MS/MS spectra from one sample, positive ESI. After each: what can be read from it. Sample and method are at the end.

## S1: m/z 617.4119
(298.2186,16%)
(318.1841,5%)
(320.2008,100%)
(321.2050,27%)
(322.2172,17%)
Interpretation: Composition C40H54N2NaO2+; not identified further. Likely class: Prenol lipids. RT 7.5 min.
Annotated peaks: 298.2186 = C20H28NO+

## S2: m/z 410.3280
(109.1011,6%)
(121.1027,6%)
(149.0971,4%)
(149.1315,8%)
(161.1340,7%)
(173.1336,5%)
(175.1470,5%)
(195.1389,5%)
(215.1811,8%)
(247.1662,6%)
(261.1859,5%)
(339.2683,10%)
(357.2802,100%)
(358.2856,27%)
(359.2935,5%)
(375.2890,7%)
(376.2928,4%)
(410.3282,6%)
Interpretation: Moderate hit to Deoxycholic acid, CC12CCC(O)CC1CCC1C2CC(O)C2(C)C(C(C)CCC(=O)O)CCC12; C24H40O4 as [M+NH4]+. The formula is firmer than the structure. Could also be ChenoDeoxyCholic acid (CC(CCC(=O)O)C1CCC2C3C(O)CC4CC(O)CCC4(C)C3CCC12C). (Steroids and steroid derivatives). RT 7.3 min.
Annotated peaks: 109.1011 = C8H13+; 121.1027 = C9H13+; 149.1315 = C11H17+; 161.1340 = C12H17+; 175.1470 = C13H19+; 195.1389 = C12H19O2+; 215.1811 = C16H23+; 339.2683 = C24H35O+; 357.2802 = C24H37O2+; 375.2890 = C24H39O3+; 410.3282 = C24H44NO4+ precursor

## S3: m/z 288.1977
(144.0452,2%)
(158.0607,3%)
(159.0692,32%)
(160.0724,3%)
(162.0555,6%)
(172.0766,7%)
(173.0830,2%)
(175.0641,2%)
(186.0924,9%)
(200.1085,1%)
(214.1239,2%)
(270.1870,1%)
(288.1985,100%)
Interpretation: Composition C18H26NO2+; not identified further. Likely class: Quinolines and derivatives. RT 7.2 min.
Annotated peaks: 144.0452 = C9H6NO+; 158.0607 = C10H8NO+; 162.0555 = C9H8NO2+; 172.0766 = C11H10NO+; 186.0924 = C12H12NO+; 200.1085 = C13H14NO+; 214.1239 = C14H16NO+; 270.1870 = C18H24NO+; 288.1985 = C18H26NO2+ precursor

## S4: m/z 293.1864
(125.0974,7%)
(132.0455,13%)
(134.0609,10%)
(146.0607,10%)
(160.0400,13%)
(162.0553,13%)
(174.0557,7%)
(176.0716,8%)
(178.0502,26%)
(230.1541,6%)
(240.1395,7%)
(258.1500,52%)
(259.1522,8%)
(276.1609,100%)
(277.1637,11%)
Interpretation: C16H25N2O3+; most likely C16H21NO3 as [M+NH4]+. No structure assigned. RT 6.5 min.
Annotated peaks: 125.0974 = C8H13O+; 132.0455 = C8H6NO+; 134.0609 = C8H8NO+; 146.0607 = C9H8NO+; 160.0400 = C9H6NO2+; 162.0553 = C9H8NO2+; 176.0716 = C10H10NO2+; 178.0502 = C9H8NO3+; 230.1541 = C15H20NO+; 240.1395 = C16H18NO+; 258.1500 = C16H20NO2+; 276.1609 = C16H22NO3+

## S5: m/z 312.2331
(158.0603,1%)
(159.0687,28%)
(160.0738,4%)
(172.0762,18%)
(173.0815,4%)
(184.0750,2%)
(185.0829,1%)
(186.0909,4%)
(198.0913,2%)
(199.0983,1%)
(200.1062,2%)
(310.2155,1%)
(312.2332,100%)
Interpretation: C21H30NO+; most likely C21H29NO as [M+H]+. No structure assigned. Likely class: Quinolines and derivatives. RT 8.0 min.
Annotated peaks: 158.0603 = C10H8NO+; 172.0762 = C11H10NO+; 184.0750 = C12H10NO+; 186.0909 = C12H12NO+; 198.0913 = C13H12NO+; 200.1062 = C13H14NO+; 312.2332 = C21H30NO+ precursor
Ranked candidates for C21H29NO [M+H]+: 8% 2-(3'-(2'-hexylcyclopropyl)propyl)-4-hydroxyquinoline, CCCCCCC1CC1CCCc1cc(=O)c2ccccc2[nH]1; 7% CCCCCCCCCC=CCc1cc(=O)c2ccccc2[nH]1 (in silico); 85% something else

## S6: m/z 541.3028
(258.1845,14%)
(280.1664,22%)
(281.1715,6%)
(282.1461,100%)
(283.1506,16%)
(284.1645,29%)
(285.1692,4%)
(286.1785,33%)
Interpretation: Not annotated. RT 6.7 min.

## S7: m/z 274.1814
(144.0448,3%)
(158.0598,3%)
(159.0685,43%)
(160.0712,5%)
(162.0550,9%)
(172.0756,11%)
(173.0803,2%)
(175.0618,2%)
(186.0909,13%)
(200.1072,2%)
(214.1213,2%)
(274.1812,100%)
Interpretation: Composition C17H24NO2+; not identified further. Likely class: Quinolines and derivatives. RT 6.7 min.
Annotated peaks: 144.0448 = C9H6NO+; 158.0598 = C10H8NO+; 162.0550 = C9H8NO2+; 172.0756 = C11H10NO+; 186.0909 = C12H12NO+; 200.1072 = C13H14NO+; 214.1213 = C14H16NO+; 274.1812 = C17H24NO2+ precursor

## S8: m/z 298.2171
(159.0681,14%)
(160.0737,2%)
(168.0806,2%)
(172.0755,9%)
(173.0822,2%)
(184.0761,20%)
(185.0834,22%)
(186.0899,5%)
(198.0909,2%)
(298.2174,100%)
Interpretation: [M+H]+ of C20H27NO; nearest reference CCCCCCCCC=CCc1cc(=O)c2ccccc2[nH]1, or a close isomer. The spectrum does not place double bonds or branches. RT 8.1 min.
Annotated peaks: 172.0755 = C11H10NO+; 184.0761 = C12H10NO+; 186.0899 = C12H12NO+; 198.0909 = C13H12NO+; 298.2174 = C20H28NO+ precursor

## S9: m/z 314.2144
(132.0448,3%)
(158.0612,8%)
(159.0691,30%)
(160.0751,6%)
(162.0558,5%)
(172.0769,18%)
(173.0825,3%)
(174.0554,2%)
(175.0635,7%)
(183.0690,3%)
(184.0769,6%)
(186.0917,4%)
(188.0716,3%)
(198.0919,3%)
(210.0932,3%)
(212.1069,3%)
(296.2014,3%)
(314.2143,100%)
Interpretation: C20H28NO2+; most likely C20H27NO2 as [M+H]+. No structure assigned. Likely class: Quinolines and derivatives. RT 7.6 min.
Annotated peaks: 132.0448 = C8H6NO+; 158.0612 = C10H8NO+; 162.0558 = C9H8NO2+; 172.0769 = C11H10NO+; 174.0554 = C10H8NO2+; 184.0769 = C12H10NO+; 186.0917 = C12H12NO+; 188.0716 = C11H10NO2+; 198.0919 = C13H12NO+; 212.1069 = C14H14NO+; 296.2014 = C20H26NO+; 314.2143 = C20H28NO2+ precursor
Ranked candidates for C20H27NO2 [M+H]+: 30% 2-((Z)-undec-4'-enyl)-4-hydroxyquinoline N-oxide, CCCCCCC=CCCCc1cc(O)c2ccccc2[n+]1[O-]; 70% something else

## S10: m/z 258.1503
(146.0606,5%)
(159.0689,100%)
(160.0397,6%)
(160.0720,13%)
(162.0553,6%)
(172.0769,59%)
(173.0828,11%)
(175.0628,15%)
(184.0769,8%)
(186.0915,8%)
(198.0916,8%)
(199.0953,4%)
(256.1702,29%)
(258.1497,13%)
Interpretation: C16H20NO2+; most likely C16H19NO2 as [M+H]+. No structure assigned. Likely class: Quinolines and derivatives. RT 6.6 min.
Annotated peaks: 146.0606 = C9H8NO+; 160.0397 = C9H6NO2+; 162.0553 = C9H8NO2+; 172.0769 = C11H10NO+; 184.0769 = C12H10NO+; 186.0915 = C12H12NO+; 198.0916 = C13H12NO+; 258.1497 = C16H20NO2+ precursor
Ranked candidates for C16H19NO2 [M+H]+: 11% CC(=O)CCCCCc1cc(=O)c2ccccc2[nH]1 (in silico); 4% O=CCCCCCCc1cc(=O)c2ccccc2[nH]1 (in silico); 85% something else

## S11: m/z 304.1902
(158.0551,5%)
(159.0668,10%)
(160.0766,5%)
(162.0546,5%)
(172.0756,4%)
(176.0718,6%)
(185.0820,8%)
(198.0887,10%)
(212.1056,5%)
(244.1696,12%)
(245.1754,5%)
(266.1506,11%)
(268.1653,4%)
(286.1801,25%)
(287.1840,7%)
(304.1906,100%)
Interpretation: Composition C18H26NO3+; not identified further. Likely class: Quinolines and derivatives. RT 6.2 min.
Annotated peaks: 160.0766 = C10H10NO+; 162.0546 = C9H8NO2+; 172.0756 = C11H10NO+; 176.0718 = C10H10NO2+; 244.1696 = C16H22NO+; 286.1801 = C18H24NO2+; 304.1906 = C18H26NO3+ precursor

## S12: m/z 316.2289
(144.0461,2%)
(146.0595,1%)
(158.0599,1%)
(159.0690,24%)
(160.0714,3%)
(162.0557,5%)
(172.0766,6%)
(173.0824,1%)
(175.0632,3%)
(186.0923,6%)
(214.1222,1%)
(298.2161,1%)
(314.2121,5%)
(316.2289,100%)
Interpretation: Composition C20H30NO2+; not identified further. Likely class: Quinolines and derivatives. RT 8.1 min.
Annotated peaks: 144.0461 = C9H6NO+; 146.0595 = C9H8NO+; 158.0599 = C10H8NO+; 162.0557 = C9H8NO2+; 172.0766 = C11H10NO+; 186.0923 = C12H12NO+; 214.1222 = C14H16NO+; 298.2161 = C20H28NO+; 316.2289 = C20H30NO2+ precursor

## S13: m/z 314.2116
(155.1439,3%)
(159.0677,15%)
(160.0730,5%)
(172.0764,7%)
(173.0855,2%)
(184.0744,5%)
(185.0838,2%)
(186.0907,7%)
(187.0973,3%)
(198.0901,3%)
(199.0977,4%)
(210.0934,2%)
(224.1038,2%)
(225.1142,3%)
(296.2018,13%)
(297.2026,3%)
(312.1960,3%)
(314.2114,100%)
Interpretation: Formula only (level 4): C20H27NO2, [M+H]+. RT 6.5 min.
Annotated peaks: 155.1439 = C10H19O+; 172.0764 = C11H10NO+; 184.0744 = C12H10NO+; 186.0907 = C12H12NO+; 198.0901 = C13H12NO+; 296.2018 = C20H26NO+; 314.2114 = C20H28NO2+ precursor

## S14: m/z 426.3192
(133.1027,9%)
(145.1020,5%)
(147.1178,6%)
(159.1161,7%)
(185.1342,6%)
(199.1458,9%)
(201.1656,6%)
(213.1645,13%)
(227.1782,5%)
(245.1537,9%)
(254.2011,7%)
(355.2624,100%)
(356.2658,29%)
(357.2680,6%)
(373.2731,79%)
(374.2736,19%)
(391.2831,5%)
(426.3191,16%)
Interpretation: cholic acid, C24H40O5, [M+NH4]+, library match (level 2). SMILES CC(CCC(=O)O)C1CCC2C3C(O)CC4CC(O)CCC4(C)C3CC(O)C12C. Class: Lipids and lipid-like molecules / Steroids and steroid derivatives. RT 6.3 min.
Annotated peaks: 133.1027 = C10H13+; 145.1020 = C11H13+; 147.1178 = C11H15+; 159.1161 = C12H15+; 185.1342 = C14H17+; 213.1645 = C16H21+; 227.1782 = C17H23+; 355.2624 = C24H35O2+; 373.2731 = C24H37O3+; 391.2831 = C24H39O4+; 426.3191 = C24H44NO5+ precursor

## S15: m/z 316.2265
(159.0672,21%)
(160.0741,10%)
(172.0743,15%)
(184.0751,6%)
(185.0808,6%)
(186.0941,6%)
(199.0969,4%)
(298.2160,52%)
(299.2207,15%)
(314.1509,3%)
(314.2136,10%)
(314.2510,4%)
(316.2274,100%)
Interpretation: C20H30NO2+; most likely C20H29NO2 as [M+H]+. No structure assigned. Likely class: Quinolines and derivatives. RT 6.9 min.
Annotated peaks: 160.0741 = C10H10NO+; 172.0743 = C11H10NO+; 298.2160 = C20H28NO+; 316.2274 = C20H30NO2+ precursor

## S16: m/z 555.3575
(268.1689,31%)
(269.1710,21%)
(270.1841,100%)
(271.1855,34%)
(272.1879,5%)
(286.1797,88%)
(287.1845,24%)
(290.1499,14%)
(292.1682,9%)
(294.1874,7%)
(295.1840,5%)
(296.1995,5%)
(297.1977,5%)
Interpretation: No confident match or formula. RT 6.9 min.

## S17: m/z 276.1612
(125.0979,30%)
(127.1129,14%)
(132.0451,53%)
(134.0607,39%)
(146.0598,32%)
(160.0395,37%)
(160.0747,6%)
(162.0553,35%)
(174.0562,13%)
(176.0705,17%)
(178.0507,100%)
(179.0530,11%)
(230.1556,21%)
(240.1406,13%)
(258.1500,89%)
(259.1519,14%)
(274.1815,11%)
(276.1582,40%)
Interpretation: Composition C16H22NO3+; not identified further. RT 6.5 min.
Annotated peaks: 125.0979 = C8H13O+; 127.1129 = C8H15O+; 132.0451 = C8H6NO+; 134.0607 = C8H8NO+; 146.0598 = C9H8NO+; 160.0395 = C9H6NO2+; 160.0747 = C10H10NO+; 162.0553 = C9H8NO2+; 174.0562 = C10H8NO2+; 176.0705 = C10H10NO2+; 178.0507 = C9H8NO3+; 230.1556 = C15H20NO+; 240.1406 = C16H18NO+; 258.1500 = C16H20NO2+; 276.1582 = C16H22NO3+ precursor

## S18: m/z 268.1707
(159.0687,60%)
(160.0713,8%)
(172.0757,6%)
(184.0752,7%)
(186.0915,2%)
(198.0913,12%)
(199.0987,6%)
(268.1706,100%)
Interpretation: C18H22NO+; most likely C18H21NO as [M+H]+. No structure assigned. Likely class: Quinolines and derivatives. RT 6.1 min.
Annotated peaks: 172.0757 = C11H10NO+; 184.0752 = C12H10NO+; 186.0915 = C12H12NO+; 198.0913 = C13H12NO+; 268.1706 = C18H22NO+ precursor
Ranked candidates for C18H21NO [M+H]+: 30% 2-nona-3,6-dienyl-1H-quinolin-4-one, CCC=CCC=CCCc1cc(=O)c2ccccc2[nH]1; 70% something else

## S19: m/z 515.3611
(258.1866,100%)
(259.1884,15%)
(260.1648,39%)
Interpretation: Composition C34H47N2O2+; not identified further. RT 6.7 min.
Annotated peaks: 258.1866 = C17H24NO+; 260.1648 = C16H22NO2+

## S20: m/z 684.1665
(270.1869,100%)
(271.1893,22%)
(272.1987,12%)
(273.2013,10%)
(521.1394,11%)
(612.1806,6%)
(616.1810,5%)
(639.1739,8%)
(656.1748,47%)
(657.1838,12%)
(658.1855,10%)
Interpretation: Not annotated. RT 7.1 min.

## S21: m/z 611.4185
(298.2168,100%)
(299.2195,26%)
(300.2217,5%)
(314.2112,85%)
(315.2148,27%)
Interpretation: No annotation. RT 7.6 min.

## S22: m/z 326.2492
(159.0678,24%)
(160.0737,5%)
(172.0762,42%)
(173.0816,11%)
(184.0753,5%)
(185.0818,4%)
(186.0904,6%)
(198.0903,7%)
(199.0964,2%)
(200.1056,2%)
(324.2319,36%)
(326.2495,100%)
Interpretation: C22H32NO+; most likely C22H31NO as [M+H]+. No structure assigned. Likely class: Quinolines and derivatives. RT 8.4 min.
Annotated peaks: 172.0762 = C11H10NO+; 184.0753 = C12H10NO+; 186.0904 = C12H12NO+; 198.0903 = C13H12NO+; 200.1056 = C13H14NO+; 326.2495 = C22H32NO+ precursor
Ranked candidates for C22H31NO [M+H]+: 30% 2-[(E)-tridec-4-enyl]-1H-quinolin-4-one, CCCCCCCCC=CCCCc1cc(=O)c2ccccc2[nH]1; 70% something else

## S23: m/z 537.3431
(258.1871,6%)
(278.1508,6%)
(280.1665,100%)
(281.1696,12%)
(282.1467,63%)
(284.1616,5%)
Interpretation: Composition C34H46N2NaO2+; not identified further. This ion alone may not settle the call. RT 6.7 min.
Annotated peaks: 258.1871 = C17H24NO+; 278.1508 = C17H21NNaO+; 280.1665 = C17H23NNaO+

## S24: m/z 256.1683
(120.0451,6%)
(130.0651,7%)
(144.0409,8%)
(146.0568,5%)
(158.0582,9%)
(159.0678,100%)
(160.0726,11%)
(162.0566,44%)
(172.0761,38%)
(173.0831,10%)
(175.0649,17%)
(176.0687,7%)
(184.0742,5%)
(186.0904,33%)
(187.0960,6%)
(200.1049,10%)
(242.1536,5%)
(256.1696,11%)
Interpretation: Composition C17H22NO+; not identified further. Likely class: Quinolines and derivatives. RT 6.3 min.
Annotated peaks: 120.0451 = C7H6NO+; 130.0651 = C9H8N+; 172.0761 = C11H10NO+; 184.0742 = C12H10NO+; 186.0904 = C12H12NO+; 200.1049 = C13H14NO+; 242.1536 = C16H20NO+; 256.1696 = C17H22NO+ precursor

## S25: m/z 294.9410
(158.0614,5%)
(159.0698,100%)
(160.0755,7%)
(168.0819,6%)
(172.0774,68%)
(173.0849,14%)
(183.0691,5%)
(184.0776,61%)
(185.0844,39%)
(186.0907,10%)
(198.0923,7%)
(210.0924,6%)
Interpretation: Not annotated. RT 7.5 min.

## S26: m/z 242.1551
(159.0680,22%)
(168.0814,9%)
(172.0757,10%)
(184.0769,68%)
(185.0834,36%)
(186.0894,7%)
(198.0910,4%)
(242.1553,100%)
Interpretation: Formula C16H19NO, ion [M+H]+. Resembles 2-(hept-2-en-1-yl)quinolin-4(1H)-one (CCCCC=CCc1cc(=O)c2ccccc2[nH]1) but not peak for peak; possibly an isomer. Compound class: Organoheterocyclic compounds > Quinolines and derivatives. RT 6.1 min.
Annotated peaks: 172.0757 = C11H10NO+; 184.0769 = C12H10NO+; 198.0910 = C13H12NO+; 242.1553 = C16H20NO+ precursor

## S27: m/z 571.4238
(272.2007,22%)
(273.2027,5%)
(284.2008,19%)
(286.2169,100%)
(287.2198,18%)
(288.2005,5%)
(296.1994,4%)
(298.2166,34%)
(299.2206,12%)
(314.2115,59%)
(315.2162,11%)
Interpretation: No annotation. RT 7.7 min.

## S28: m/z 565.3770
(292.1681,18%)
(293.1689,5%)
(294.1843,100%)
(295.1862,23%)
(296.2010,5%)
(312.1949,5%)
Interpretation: Composition C36H50N2NaO2+; not identified further. RT 7.1 min.

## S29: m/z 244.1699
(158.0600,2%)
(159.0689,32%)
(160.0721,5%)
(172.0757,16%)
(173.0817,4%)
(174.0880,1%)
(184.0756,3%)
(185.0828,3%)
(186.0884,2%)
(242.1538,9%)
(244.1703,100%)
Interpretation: Best structure, with high confidence: HHQ, CCCCCCCc1cc(=O)c2ccccc2[nH]1 (C16H21NO, [M+H]+). Likely class: Quinolines and derivatives. RT 6.1 min.
Annotated peaks: 158.0600 = C10H8NO+ from *Cc1cc(=O)c2ccccc2[nH]1; 172.0757 = C11H10NO+ from *CCc1cc(=O)c2ccccc2[nH]1; 244.1703 = C16H22NO+ precursor
Ranked candidates for C16H21NO [M+H]+: 97% HHQ, CCCCCCCc1cc(=O)c2ccccc2[nH]1; 3% something else

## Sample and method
Organisms in the study include: Pseudomonas, Stenotrophomonas, Achromobacter
Instrument: maXis
Run details: health: cystic fibrosis lung isolate; material: bacterial culture
Data set: MicrobialIsolates CFlungs
Accession: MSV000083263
